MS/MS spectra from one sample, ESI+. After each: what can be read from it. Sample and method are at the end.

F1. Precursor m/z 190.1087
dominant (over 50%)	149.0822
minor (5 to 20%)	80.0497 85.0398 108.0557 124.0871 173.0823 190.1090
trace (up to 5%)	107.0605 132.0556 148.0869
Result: Composition C9H12N5+; not identified further. RT 770 s.
Peaks: 80.0497 C5H6N+; 107.0605 C6H7N2+; 108.0557 C5H6N3+; 124.0871 C6H10N3+; 132.0556 C7H6N3+; 148.0869 C8H10N3+; 149.0822 C7H9N4+; 173.0823 C9H9N4+; 190.1090 precursor

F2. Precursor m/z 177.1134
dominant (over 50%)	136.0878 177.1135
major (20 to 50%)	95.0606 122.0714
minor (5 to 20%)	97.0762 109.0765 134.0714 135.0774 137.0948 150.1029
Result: Composition C9H13N4+; not identified further. RT 762 s.
Peaks: 95.0606 C5H7N2+; 97.0762 C5H9N2+; 109.0765 C6H9N2+; 122.0714 C6H8N3+; 134.0714 C7H8N3+; 136.0878 C7H10N3+; 137.0948 C7H11N3+•; 150.1029 C8H12N3+; 177.1135 precursor

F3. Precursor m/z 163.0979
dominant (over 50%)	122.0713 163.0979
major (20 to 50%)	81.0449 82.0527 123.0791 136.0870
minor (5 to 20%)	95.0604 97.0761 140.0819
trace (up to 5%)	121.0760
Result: Composition C8H11N4+; not identified further. RT 756 s.
Peaks: 81.0449 C4H5N2+; 95.0604 C5H7N2+; 97.0761 C5H9N2+; 122.0713 C6H8N3+; 123.0791 C6H9N3+•; 136.0870 C7H10N3+; 163.0979 precursor

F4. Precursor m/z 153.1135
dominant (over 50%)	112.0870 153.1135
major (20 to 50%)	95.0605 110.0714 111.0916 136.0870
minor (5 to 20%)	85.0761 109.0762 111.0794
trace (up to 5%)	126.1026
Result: Composition C7H13N4+; not identified further. RT 780 s.
Peaks: 85.0761 C4H9N2+; 95.0605 C5H7N2+; 109.0762 C6H9N2+; 110.0714 C5H8N3+; 111.0916 C6H11N2+; 112.0870 C5H10N3+; 126.1026 C6H12N3+; 136.0870 C7H10N3+; 153.1135 precursor

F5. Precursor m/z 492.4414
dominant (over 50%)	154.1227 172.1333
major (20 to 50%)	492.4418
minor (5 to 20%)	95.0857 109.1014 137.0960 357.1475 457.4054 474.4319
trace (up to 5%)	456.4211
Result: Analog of FA 22:1 amide of gamma-aminobutyric acid; mass difference +68.0626, +C5H8. Formula C31H57NO3, [M+H]+. The scaffold is a hypothesis. RT 766 s.
Peaks: 95.0857 C7H11+; 109.1014 C8H13+; 154.1227 C9H16NO+; 172.1333 C9H18NO2+; 492.4418 precursor

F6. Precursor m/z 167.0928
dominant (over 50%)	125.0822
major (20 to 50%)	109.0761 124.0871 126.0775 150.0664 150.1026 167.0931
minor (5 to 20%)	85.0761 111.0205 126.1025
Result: C7H11N4O+; most likely C7H10N4O as [M+H]+. No structure assigned. RT 785 s.
Peaks: 85.0761 C4H9N2+; 109.0761 C6H9N2+; 124.0871 C6H10N3+; 125.0822 C5H9N4+; 150.0664 C7H8N3O+; 167.0931 precursor
Candidates for C7H10N4O [M+H]+, with the chance of each: N-(2-amino-6-methylpyrimidin-4-yl)acetamide, CC(=O)Nc1cc(C)nc(N)n1 (0.10); CC(=O)Nc1nnc(C)c(C)n1 (in silico) (0.05); something else (0.85)

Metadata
Source given for the study: environmental samples
MS platform: Q Exactive
Study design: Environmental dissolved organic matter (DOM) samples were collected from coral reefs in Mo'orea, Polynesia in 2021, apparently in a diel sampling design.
Material: reef water dissolved organic matter
Setting: coral reef
Title: Moorea2021 Diel PearlJam Recharge
Repository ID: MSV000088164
